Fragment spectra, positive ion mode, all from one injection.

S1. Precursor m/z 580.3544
1) <57.0341, 10> C3H5O+
2) <83.0488, 2>
3) <87.0442, 10> C4H7O2+
4) <89.0599, 100> C4H9O2+
5) <99.0441, 6> C5H7O2+
6) <101.0599, 27> C5H9O2+
7) <115.0566, 2>
8) <119.0706, 3>
9) <133.0861, 65> C6H13O3+
10) <145.0861, 19> C7H13O3+
11) <163.0967, 5> C7H15O4+
12) <177.1120, 6> C8H17O4+
13) <189.1125, 3>
14) <207.1230, 5> C9H19O5+
-> Likely formula C24H50O14 ([M+NH4]+, ion C24H54NO14+). Confidence 0.99. Observed at 2.5 min.
Chance of each structure for C24H50O14 [M+NH4]+: OCCOCCOCCOCCOCC(O)COCCOCC(O)COCCOCCOCCOCCO (in silico) 0.12 | something else 0.88

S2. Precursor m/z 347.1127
1) <121.0652, 13> C8H9O+
2) <137.0599, 100> C8H9O2+
3) <147.0443, 27> C9H7O2+
4) <149.0600, 32> C9H9O2+ (C9H10O5 lost)
5) <150.0668, 21> C9H10O2+•
6) <162.0680, 13> C10H10O2+•
7) <167.0707, 14> C9H11O3+ (C9H8O4 lost)
8) <175.0754, 25> C11H11O2+ (C7H8O5 lost)
9) <181.0499, 10> C9H9O4+ (C9H10O3 lost)
10) <181.0867, 14> C10H13O3+ (C8H6O4 lost)
11) <193.0501, 25> C10H9O4+ (C8H10O3 lost)
12) <297.0748, 11>
13) <299.0916, 36> C17H15O5+ (CH4O2 lost)
14) <329.1032, 14> C18H17O6+ (H2O lost)
-> The ion is C18H19O7+. Confidence 1.00. Observed at 2.5 min.
Chance of each structure for C18H20O8 [M+H-H2O]+: guaiacylglycerol-beta-vanillic acid ether, COc1cc(C(O)C(CO)Oc2ccc(C(=O)O)cc2OC)ccc1O 0.10 | something else 0.90

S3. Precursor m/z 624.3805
1) <57.0340, 10> C3H5O+
2) <59.0497, 4>
3) <87.0442, 13> C4H7O2+
4) <89.0599, 100> C4H9O2+
5) <99.0441, 5> C5H7O2+
6) <101.0599, 27> C5H9O2+
7) <131.0702, 4>
8) <133.0862, 68> C6H13O3+
9) <145.0863, 22> C7H13O3+
10) <163.0967, 4> C7H15O4+
11) <177.1126, 9> C8H17O4+
12) <189.1126, 4>
13) <195.1232, 3>
14) <207.1233, 4>
-> Likely formula C26H54O15 ([M+NH4]+, ion C26H58NO15+). Confidence 0.96. Observed at 2.5 min.

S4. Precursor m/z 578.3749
1) <57.0342, 4> C3H5O+
2) <87.0443, 13> C4H7O2+
3) <89.0599, 100> C4H9O2+
4) <101.0596, 12> C5H9O2+
5) <107.0701, 2>
6) <131.0707, 4> C6H11O3+
7) <133.0861, 75> C6H13O3+
8) <145.0858, 10> C7H13O3+
9) <177.1123, 15> C8H17O4+
10) <221.1392, 2>
11) <239.1502, 4> C10H23O6+
12) <251.1494, 2>
13) <283.1745, 3>
14) <367.8784, 2>
-> Likely formula C25H52O13 ([M+NH4]+, ion C25H56NO13+). Confidence 0.96. Observed at 2.5 min.
Chance of each structure for C25H52O13 [M+NH4]+: COCCOCCOCCOCCOCCOCCOCCOCCOCCOCCOCCOCCO 0.19 | CC(O)COCCOCCOCCOCCOCCOCCOCCOCCOCCOCCOCCO 0.11 | something else 0.70

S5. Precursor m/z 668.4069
1) <57.0341, 9> C3H5O+
2) <59.0497, 3>
3) <73.0288, 3>
4) <87.0442, 13> C4H7O2+
5) <89.0599, 100> C4H9O2+
6) <99.0442, 9> C5H7O2+
7) <101.0599, 25> C5H9O2+
8) <107.0706, 3>
9) <133.0861, 74> C6H13O3+
10) <145.0862, 19> C7H13O3+
11) <163.0967, 3>
12) <177.1122, 10> C8H17O4+
13) <189.1122, 3>
14) <251.1492, 3>
-> Likely formula C28H58O16 ([M+NH4]+, ion C28H62NO16+). Confidence 0.96. Observed at 2.6 min.

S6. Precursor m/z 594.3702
1) <57.0340, 3>
2) <83.0495, 2>
3) <87.0443, 13> C4H7O2+
4) <89.0599, 100> C4H9O2+
5) <99.0442, 3>
6) <101.0599, 13> C5H9O2+
7) <131.0705, 3>
8) <133.0861, 70> C6H13O3+
9) <145.0861, 9> C7H13O3+
10) <177.1125, 15> C8H17O4+
11) <189.1122, 2>
12) <195.1229, 2>
13) <221.1388, 2>
14) <239.1499, 2>
-> Likely formula C25H52O14 ([M+NH4]+, ion C25H56NO14+). Confidence 0.97. Observed at 2.6 min.
Chance of each structure for C25H52O14 [M+NH4]+: OCCOCCOCCOCCOCCOCCOCC(O)COCCOCCOCCOCCOCCO (in silico) 0.07 | OCCOCCOCCOCCOCCOCCOCCOCCOCCOCCOCCOCC(O)CO (in silico) 0.05 | COC(O)COCCOCCOCCOCCOCCOCCOCCOCCOCCOCCOCCO 0.04 | OCCOCCOCCOCCOCCOCCOCCOCC(O)COCCOCCOCCOCCO (in silico) 0.03 | something else 0.81

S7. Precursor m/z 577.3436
1) <57.0340, 3>
2) <73.0652, 1>
3) <87.0442, 14> C4H7O2+
4) <89.0599, 100> C4H9O2+
5) <99.0442, 2>
6) <101.0599, 12> C5H9O2+
7) <107.0702, 2>
8) <127.0758, 2>
9) <131.0704, 2>
10) <133.0861, 64> C6H13O3+
11) <145.0863, 7> C7H13O3+
12) <171.1020, 1>
13) <177.1124, 11> C8H17O4+
14) <221.1396, 2>
-> The ion is C25H53O14+. Confidence 0.95. Observed at 2.6 min.

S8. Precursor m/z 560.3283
1) <69.0339, 12> C4H5O+
2) <83.0496, 8> C5H7O+
3) <87.0442, 38> C4H7O2+
4) <89.0598, 100> C4H9O2+
5) <99.0444, 25> C5H7O2+
6) <111.0442, 18> C6H7O2+
7) <125.0596, 9> C7H9O2+
8) <133.0860, 53> C6H13O3+
9) <155.0707, 17> C8H11O3+
10) <173.0813, 8> C8H13O4+
11) <177.1129, 8> C8H17O4+
12) <195.1232, 9> C8H19O5+
13) <311.8862, 10>
14) <311.9162, 9>
-> Likely formula C24H46O13 ([M+NH4]+, ion C24H50NO13+). Confidence 0.95. Observed at 2.6 min.

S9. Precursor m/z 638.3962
1) <57.0340, 3>
2) <83.0495, 2>
3) <87.0442, 13> C4H7O2+
4) <89.0599, 100> C4H9O2+
5) <99.0442, 3>
6) <101.0599, 11> C5H9O2+
7) <127.0756, 1>
8) <131.0706, 3>
9) <133.0861, 67> C6H13O3+
10) <145.0860, 8> C7H13O3+
11) <175.0965, 1>
12) <177.1123, 13> C8H17O4+
13) <215.1273, 1>
14) <221.1384, 1>
-> Likely formula C27H56O15 ([M+NH4]+, ion C27H60NO15+). Confidence 0.96. Observed at 2.7 min.
Chance of each structure for C27H56O15 [M+NH4]+: OCCOCCOCCOCCOCCOCCOCCOCCOCCOCCOCCOCOCCOCCO 0.11 | OCCOCCOCCOCCOCCOCCOCC(O)COCCOCCOCCOCCOCCOCCO (in silico) 0.10 | something else 0.79

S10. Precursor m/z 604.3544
1) <69.0339, 14> C4H5O+
2) <73.0290, 4> C3H5O2+
3) <83.0494, 10> C5H7O+
4) <87.0443, 37> C4H7O2+
5) <89.0599, 100> C4H9O2+
6) <99.0442, 26> C5H7O2+
7) <111.0442, 18> C6H7O2+
8) <125.0601, 8> C7H9O2+
9) <131.0705, 5> C6H11O3+
10) <133.0862, 47> C6H13O3+
11) <137.0601, 5> C8H9O2+
12) <155.0704, 17> C8H11O3+
13) <173.0812, 6> C8H13O4+
14) <177.1127, 8> C8H17O4+
-> Likely formula C26H50O14 ([M+NH4]+, ion C26H54NO14+). Confidence 0.96. Observed at 2.7 min.

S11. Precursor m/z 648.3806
1) <69.0339, 12> C4H5O+
2) <73.0287, 5> C3H5O2+
3) <83.0494, 8> C5H7O+
4) <87.0442, 37> C4H7O2+
5) <89.0599, 100> C4H9O2+
6) <99.0443, 28> C5H7O2+
7) <111.0442, 14> C6H7O2+
8) <125.0597, 7> C7H9O2+
9) <131.0707, 5> C6H11O3+
10) <133.0861, 52> C6H13O3+
11) <137.0600, 4>
12) <155.0704, 14> C8H11O3+
13) <173.0810, 6> C8H13O4+
14) <177.1124, 8> C8H17O4+
-> Likely formula C28H54O15 ([M+NH4]+, ion C28H58NO15+). Confidence 0.96. Observed at 2.7 min.
Chance of each structure for C28H54O15 [M+NH4]+: OCCOCCOCCOCCOCCOCCOC1COC2C(OCCOCCOCCOCCOCCO)COC12 (in silico) 0.14 | something else 0.86

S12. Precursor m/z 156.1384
1) <55.0548, 4>
2) <57.0704, 18> C4H9+ (C5H9NO lost)
3) <72.0812, 100> C4H10N+ (C5H8O lost)
4) <96.0525, 2>
5) <110.0714, 3>
6) <110.1045, 1>
7) <124.0476, 2>
8) <141.0503, 10>
-> The ion is C9H18NO+. Confidence 1.00. Observed at 3.1 min.
Chance of each structure: Imagabalin, CCCC(C)CC(N)CC(=O)O as [M+H-H2O]+ 0.30 | 3-methyl-N-(2-methylprop-2-enyl)butanamide, C=C(C)CNC(=O)CC(C)C as [M+H]+ 0.09 | something else 0.61

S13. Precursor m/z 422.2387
1) <69.0703, 14> C5H9+
2) <97.1013, 23> C7H13+
3) <125.0598, 11> C7H9O2+
4) <125.0963, 30> C8H13O+
5) <143.0705, 40> C7H11O3+
6) <161.0811, 8> C7H13O4+
7) <171.1017, 11> C9H15O3+
8) <189.1123, 22> C9H17O4+
9) <199.0965, 33> C10H15O4+
10) <217.1074, 21> C10H17O5+
11) <227.1281, 100> C12H19O4+ (C7H17NO5 lost)
12) <229.1437, 10> C12H21O4+ (C7H15NO5 lost)
13) <245.1385, 31> C12H21O5+ (C7H15NO4 lost)
14) <387.2019, 49> C19H31O8+ (H2O + NH3 lost)
-> Best ion formula, uncertain: C19H36NO9+. Observed at 3.6 min.

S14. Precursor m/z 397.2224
1) <55.0548, 15> C4H7+
2) <67.0547, 18> C5H7+
3) <79.0543, 12> C6H7+
4) <81.0701, 12> C6H9+
5) <83.0858, 13> C6H11+
6) <97.1014, 58> C7H13+
7) <107.0855, 18> C8H11+
8) <125.0963, 75> C8H13O+
9) <153.0911, 14> C9H13O2+
10) <171.1017, 25> C9H15O3+
11) <189.1125, 50> C9H17O4+
12) <227.1281, 100> C12H19O4+ (C9H14O3 lost)
13) <245.1379, 14> C12H21O5+ (C9H12O2 lost)
14) <397.2216, 27> C21H33O7+ precursor
-> The ion is C21H33O7+. Another ion of the same compound would help confirm this. Confidence 0.91. Observed at 4.0 min.

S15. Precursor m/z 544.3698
1) <57.0340, 1>
2) <57.0704, 2>
3) <87.0443, 2>
4) <89.0599, 18> C4H9O2+
5) <101.0598, 2>
6) <133.0861, 12> C6H13O3+
7) <145.0862, 2>
8) <171.1382, 100> C10H19O2+
9) <177.1122, 1>
10) <333.2286, 1>
-> Likely formula C25H50O11 ([M+NH4]+, ion C25H54NO11+). Confidence 0.99. Observed at 4.2 min.
Chance of each structure for C25H50O11 [M+NH4]+: CCCCCCCC(=O)OCCOCCOCCOCC(O)COCCOCCOCCOCCO (in silico) 0.14 | CCCCCCCC(=O)OCCOCC(O)COCCOCCOCCOCCOCCOCCO (in silico) 0.04 | CCCCCCCC(=O)OCCOCCOCCOCCOCC(O)COCCOCCOCCO (in silico) 0.03 | something else 0.79

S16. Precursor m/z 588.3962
1) <57.0341, 1>
2) <57.0704, 2>
3) <87.0442, 2>
4) <89.0599, 19> C4H9O2+
5) <101.0598, 2>
6) <133.0861, 13> C6H13O3+
7) <145.0861, 2>
8) <171.1382, 100> C10H19O2+
9) <177.1122, 2>
-> Likely formula C27H54O12 ([M+NH4]+, ion C27H58NO12+). Class: Glycerolipids. Confidence 0.99. Observed at 4.2 min.
Chance of each structure for C27H54O12 [M+NH4]+: CCCCCCCC(=O)OCCOCCOCCOCCOCC(O)COCCOCCOCCOCCO 0.48 | CCCCCCCC(=O)OCCOCCOCCOCCOCCOCCOCCOCCOCC(O)CO 0.08 | something else 0.44

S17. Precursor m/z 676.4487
1) <57.0704, 2>
2) <87.0441, 2>
3) <89.0598, 22> C4H9O2+
4) <101.0597, 2>
5) <133.0860, 13> C6H13O3+
6) <171.1382, 100> C10H19O2+
7) <177.1125, 4>
-> Likely formula C31H62O14 ([M+NH4]+, ion C31H66NO14+). Confidence 0.99. Observed at 4.2 min.
Chance of each structure for C31H62O14 [M+NH4]+: CCCCCCCC(=O)OCCOCCOCCOCCOCCOCCOCC(O)COCCOCCOCCOCCO (in silico) 0.11 | CCCCCCCC(=O)OCCOCCOCCOCCOCCOCCOCCOCCOCCOCCOCC(O)CO (in silico) 0.04 | CCCCCCCC(=O)OCCOCCOCCOCCOCCOCCOCCOCC(O)COCCOCCOCCO (in silico) 0.03 | something else 0.82

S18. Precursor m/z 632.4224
1) <57.0340, 1>
2) <57.0704, 2>
3) <87.0442, 2>
4) <89.0598, 19> C4H9O2+
5) <101.0598, 2>
6) <133.0861, 14> C6H13O3+
7) <145.0862, 2>
8) <171.1382, 100> C10H19O2+
9) <177.1123, 2>
-> Likely formula C29H58O13 ([M+NH4]+, ion C29H62NO13+). Confidence 0.99. Observed at 4.2 min.
Chance of each structure for C29H58O13 [M+NH4]+: CCCCCCCC(=O)OCCOCCOCCOCCOCCOCC(O)COCCOCCOCCOCCO (in silico) 0.09 | CCCCCCCC(=O)OCCOCCOCCOCCOCCOCCOCCOCCOCCOCC(O)CO (in silico) 0.06 | something else 0.85

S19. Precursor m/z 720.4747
1) <57.0704, 2>
2) <87.0443, 3>
3) <89.0599, 26> C4H9O2+
4) <101.0598, 2>
5) <131.0704, 1>
6) <133.0861, 18> C6H13O3+
7) <145.0861, 1>
8) <171.1382, 100> C10H19O2+
9) <172.1417, 1>
10) <177.1127, 3>
-> Likely formula C33H66O15 ([M+NH4]+, ion C33H70NO15+). Confidence 0.99. Observed at 4.2 min.
Chance of each structure for C33H66O15 [M+NH4]+: CCCCCCCC(=O)OCCOCCOCCOCCOCCOCCOCCOCC(O)COCCOCCOCCOCCO (in silico) 0.07 | CCCCCCCC(=O)OCCOCC(O)COCCOCCOCCOCCOCCOCCOCCOCCOCCOCCO (in silico) 0.05 | CCCCCCCC(=O)OCCOCCOCCOCCOCCOCCOCCOCCOCCOCCOCCOCC(O)CO (in silico) 0.03 | something else 0.85

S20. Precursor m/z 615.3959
1) <57.0340, 2>
2) <57.0705, 3>
3) <87.0443, 2>
4) <89.0598, 36> C4H9O2+
5) <99.0439, 1>
6) <101.0599, 4>
7) <127.1125, 1>
8) <133.0861, 26> C6H13O3+
9) <145.0861, 4> C7H13O3+
10) <171.1382, 100> C10H19O2+
11) <177.1127, 3>
-> The ion is C29H59O13+. Another ion of the same compound would help confirm this. Confidence 0.97. Observed at 4.2 min.

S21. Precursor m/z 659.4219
1) <57.0704, 2>
2) <59.0498, 1>
3) <87.0442, 5> C4H7O2+
4) <89.0598, 41> C4H9O2+
5) <91.8890, 1>
6) <99.0448, 2>
7) <101.0599, 4>
8) <133.0861, 33> C6H13O3+
9) <145.0861, 4> C7H13O3+
10) <171.1382, 100> C10H19O2+
11) <177.1123, 3>
12) <189.1120, 2>
13) <370.1920, 1>
14) <453.7591, 1>
-> The ion is C31H63O14+. Class: Glycerolipids. Confidence 0.98. Observed at 4.3 min.

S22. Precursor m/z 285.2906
1) <77.9852, 9>
2) <81.0702, 8> C6H9+
3) <95.0856, 5> C7H11+ (C10H26N2O lost)
4) <95.1295, 5>
5) <109.1010, 6> C8H13+ (C9H24N2O lost)
6) <164.1673, 4>
7) <181.1249, 5>
8) <240.2325, 100> C15H30NO+ (C2H7N lost)
9) <240.2555, 7>
10) <249.1855, 5>
11) <253.0864, 12>
12) <285.2902, 65> C17H37N2O+ precursor
-> Likely formula C17H36N2O ([M+H]+, ion C17H37N2O+). Confidence 0.94. Observed at 4.4 min.
Chance of each structure for C17H36N2O [M+H]+: N-[3-(Dimethylamino)propyl]dodecanamide, CCCCCCCCCCCC(=O)NCCCN(C)C 0.17 | N-[2-(dimethylamino)ethyl]tridecanamide, CCCCCCCCCCCCC(=O)NCCN(C)C 0.05 | N-[3-(ethylamino)propyl]dodecanamide, CCCCCCCCCCCC(=O)NCCCNCC 0.04 | something else 0.74

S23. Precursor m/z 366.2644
1) <69.0704, 17> C5H9+
2) <81.0702, 19> C6H9+
3) <95.0857, 12> C7H11+
4) <102.0549, 6> C4H8NO2+
5) <105.0701, 4> C8H9+
6) <109.1012, 6> C8H13+
7) <147.1171, 5> C11H15+
8) <156.0658, 12> C7H10NO3+
9) <170.0816, 13> C8H12NO3+ (C13H24O lost)
10) <210.1127, 11> C11H16NO3+ (C10H20O lost)
11) <212.1284, 6> C11H18NO3+ (C10H18O lost)
12) <280.1906, 5> C16H26NO3+ (C5H10O lost)
13) <348.2537, 100> C21H34NO3+ (H2O lost)
14) <366.2648, 12> C21H36NO4+ precursor
-> Likely formula C21H35NO4 ([M+H]+, ion C21H36NO4+). Confidence 0.73. Observed at 4.5 min.

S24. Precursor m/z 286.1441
1) <58.9194, 5>
2) <69.0702, 7> C5H9+
3) <79.8895, 5>
4) <95.0858, 10> C7H11+ (C10H9NO3 lost)
5) <112.0756, 8> C6H10NO+ (C11H10O2 lost)
6) <134.9651, 6>
7) <135.0443, 13> C8H7O2+ (C9H13NO lost)
8) <187.1101, 8>
9) <201.0548, 100> C12H9O3+ (C5H11N lost)
10) <209.9703, 8>
11) <210.9050, 7>
12) <251.1641, 7>
13) <286.1439, 75> C17H20NO3+ precursor
-> The ion is C17H20NO3+. Confidence 1.00. Observed at 4.6 min.

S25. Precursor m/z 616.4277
1) <87.0443, 2>
2) <89.0599, 16> C4H9O2+
3) <101.0599, 3>
4) <133.0861, 12> C6H13O3+
5) <145.0861, 2>
6) <177.1124, 2>
7) <199.1695, 100> C12H23O2+
-> Likely formula C29H58O12 ([M+NH4]+, ion C29H62NO12+). Confidence 0.93. Observed at 4.7 min.

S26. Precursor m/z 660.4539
1) <87.0443, 3>
2) <89.0599, 22> C4H9O2+
3) <101.0598, 2>
4) <133.0861, 14> C6H13O3+
5) <145.0862, 2>
6) <177.1123, 2>
7) <199.1695, 100> C12H23O2+
8) <200.1729, 1>
-> Likely formula C31H62O13 ([M+NH4]+, ion C31H66NO13+). Confidence 0.99. Observed at 4.7 min.

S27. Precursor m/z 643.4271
1) <57.0342, 3>
2) <59.0497, 3>
3) <81.0701, 2>
4) <87.0443, 3>
5) <89.0599, 42> C4H9O2+
6) <99.0441, 2>
7) <101.0599, 3>
8) <111.0809, 2>
9) <133.0861, 26> C6H13O3+
10) <145.0860, 6> C7H13O3+
11) <161.9333, 2>
12) <177.1120, 3>
13) <199.1694, 100> C12H23O2+
14) <257.2335, 2>
-> The ion is C31H63O13+. Another ion of the same compound would help confirm this. Confidence 0.94. Observed at 4.7 min.

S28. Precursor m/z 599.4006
1) <57.0341, 3>
2) <59.0496, 2>
3) <71.0860, 1>
4) <73.0965, 1>
5) <87.0443, 3>
6) <89.0599, 23> C4H9O2+
7) <91.8890, 2>
8) <101.0599, 3>
9) <133.0861, 21> C6H13O3+
10) <145.0860, 4> C7H13O3+
11) <199.1694, 100> C12H23O2+
12) <200.1735, 1>
13) <385.9426, 1>
14) <435.0823, 1>
-> The ion is C29H59O12+. Another ion of the same compound would help confirm this. Confidence 0.90. Observed at 4.8 min.

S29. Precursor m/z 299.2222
1) <67.0546, 7> C5H7+
2) <71.0860, 20> C5H11+
3) <81.0702, 7> C6H9+
4) <93.0700, 7> C7H9+
5) <95.0495, 5> C6H7O+
6) <95.0857, 12> C7H11+
7) <99.0806, 14> C6H11O+
8) <109.1013, 11> C8H13+ (C9H18O4 lost)
9) <119.0856, 5> C9H11+ (C8H20O4 lost)
10) <137.0963, 9> C9H13O+ (C8H18O3 lost)
11) <147.1169, 6> C11H15+ (C6H16O4 lost)
12) <151.1118, 27> C10H15O+ (C7H16O3 lost)
13) <263.2010, 53> C17H27O2+ (2 H2O lost)
14) <281.2116, 100> C17H29O3+ (H2O lost)
-> Likely formula C17H30O4 ([M+H]+, ion C17H31O4+). Confidence 0.85. Observed at 4.8 min.

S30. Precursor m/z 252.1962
1) <94.0648, 6> C6H8N+ (C9H18O2 lost)
2) <105.0338, 13> C7H5O+ (C8H21NO lost)
3) <136.1124, 9> C9H14N+ (C6H12O2 lost)
4) <138.1280, 21> C9H16N+ (C6H10O2 lost)
5) <150.1279, 13> C10H16N+ (C5H10O2 lost)
6) <182.1175, 7> C10H16NO2+ (C5H10 lost)
7) <197.0134, 7>
8) <206.1907, 48> C14H24N+ (CH2O2 lost)
9) <252.1962, 100> C15H26NO2+ precursor
-> The ion is C15H26NO2+. Confidence 1.00. Observed at 5.5 min.

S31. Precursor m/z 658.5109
1) <57.0704, 11> C4H9+
2) <59.0497, 26> C3H7O+
3) <69.0703, 7> C5H9+
4) <71.0858, 11> C5H11+
5) <83.0856, 7> C6H11+
6) <87.0442, 13> C4H7O2+
7) <89.0599, 100> C4H9O2+
8) <97.1014, 9> C7H13+
9) <103.0755, 7> C5H11O2+
10) <111.1169, 6> C8H15+
11) <131.0705, 6> C6H11O3+
12) <133.0860, 55> C6H13O3+
13) <147.1016, 6> C7H15O3+
14) <177.1125, 11> C8H17O4+
-> Likely formula C33H68O11 ([M+NH4]+, ion C33H72NO11+). Class: Organooxygen compounds. Confidence 0.95. Observed at 5.7 min.
Chance of each structure for C33H68O11 [M+NH4]+: C13-Alcohol-10-ethoxylate, CCCCCCCCCCCCCOCCOCCOCCOCCOCCOCCOCCOCCOCCOCCO 0.52 | CC(C)CCCCCCCCCCOCCOCCOCCOCCOCCOCCOCCOCCOCCOCCO 0.05 | something else 0.43

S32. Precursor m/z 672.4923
1) <57.0341, 12> C3H5O+
2) <59.0497, 32> C3H7O+
3) <73.0287, 4> C3H5O2+
4) <87.0442, 9> C4H7O2+
5) <89.0598, 50> C4H9O2+
6) <101.0600, 7> C5H9O2+
7) <115.0756, 5> C6H11O2+
8) <133.0865, 23> C6H13O3+
9) <145.0864, 5> C7H13O3+
10) <177.1125, 8> C8H17O4+
11) <255.2321, 100> C16H31O2+
12) <515.7068, 4>
13) <580.0164, 4>
14) <642.8788, 4>
-> Likely formula C33H66O12 ([M+NH4]+, ion C33H70NO12+). Confidence 0.91. Observed at 5.9 min.
Chance of each structure for C33H66O12 [M+NH4]+: CCCCCCCCCCCCCC(=O)OCCOCCOCCOCCOCC(O)COCCOCCOCCOCCO (in silico) 0.08 | CCCCCCCCCCCCCC(=O)OCCOCCOCCOCCOCCOCC(O)COCCOCCOCCO (in silico) 0.04 | something else 0.88

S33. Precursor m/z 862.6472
1) <57.0707, 3>
2) <59.0496, 8> C3H7O+
3) <69.0704, 3>
4) <87.0443, 16> C4H7O2+
5) <89.0599, 100> C4H9O2+
6) <97.9232, 3>
7) <103.0752, 5> C5H11O2+
8) <133.0861, 57> C6H13O3+
9) <147.1017, 4>
10) <177.1120, 12> C8H17O4+
11) <257.8966, 3>
12) <289.1865, 3>
13) <741.4456, 4>
14) <755.6271, 3>
-> Likely formula C43H88O15 ([M+NH4]+, ion C43H92NO15+). Confidence 0.90. Observed at 6.2 min.
Chance of each structure for C43H88O15 [M+NH4]+: CCCCCCCCCCCCCCCOCCOCCOCCOCCOCCOCCOCCOCCOCCOCCOCCOCCOCCOCCO 0.30 | something else 0.70

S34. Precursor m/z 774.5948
1) <59.0497, 14> C3H7O+
2) <69.0705, 6> C5H9+
3) <83.0862, 8> C6H11+
4) <87.0441, 16> C4H7O2+
5) <89.0599, 100> C4H9O2+
6) <97.1016, 8> C7H13+
7) <101.0602, 4>
8) <103.0759, 8> C5H11O2+
9) <111.1173, 4>
10) <131.0711, 4> C6H11O3+
11) <133.0861, 57> C6H13O3+
12) <147.1021, 5> C7H15O3+
13) <177.1131, 9> C8H17O4+
14) <283.1767, 5>
-> Likely formula C39H80O13 ([M+NH4]+, ion C39H84NO13+). Confidence 0.93. Observed at 6.2 min.
Chance of each structure for C39H80O13 [M+NH4]+: CCCCCCCCCCCCCCCOCCOCCOCCOCCOCCOCCOCCOCCOCCOCCOCCOCCO 0.49 | something else 0.51

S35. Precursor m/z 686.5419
1) <57.0341, 6> C3H5O+
2) <57.0705, 5> C4H9+
3) <59.0497, 35> C3H7O+
4) <69.0704, 8> C5H9+
5) <71.0859, 6> C5H11+
6) <83.0860, 9> C6H11+
7) <87.0444, 15> C4H7O2+
8) <89.0599, 100> C4H9O2+
9) <97.1013, 13> C7H13+
10) <103.0754, 11> C5H11O2+
11) <111.1169, 8> C8H15+
12) <133.0861, 58> C6H13O3+
13) <147.1019, 9> C7H15O3+
14) <177.1121, 15> C8H17O4+
-> Likely formula C35H72O11 ([M+NH4]+, ion C35H76NO11+). Confidence 0.96. Observed at 6.3 min.

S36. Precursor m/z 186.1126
1) <58.0656, 5> C3H8N+ (C6H8O3 lost)
2) <60.0449, 5> C2H6NO+ (C7H10O2 lost)
3) <74.0968, 5> C4H12N+ (C5H4O3 lost)
4) <96.0809, 9> C6H10N+ (C3H6O3 lost)
5) <109.0649, 7> C7H9O+ (C2H7NO2 lost)
6) <114.9563, 6>
7) <117.9802, 5>
8) <119.9752, 6>
9) <121.9660, 7>
10) <126.0916, 8> C7H12NO+ (C2H4O2 lost)
11) <127.0758, 11> C7H11O2+ (C2H5NO lost)
12) <144.1016, 5> C7H14NO2+ (C2H2O lost)
13) <168.1021, 9> C9H14NO2+ (H2O lost)
14) <186.1127, 100> C9H16NO3+ precursor
-> The ion is C9H16NO3+. Confidence 0.98. Observed at 10.2 min.

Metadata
Species: Homo sapiens
MS platform: Q Exactive
Study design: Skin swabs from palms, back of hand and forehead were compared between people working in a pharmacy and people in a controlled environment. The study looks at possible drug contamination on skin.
Run details: material: skin swab
Study: Pharm vs Control Skin study
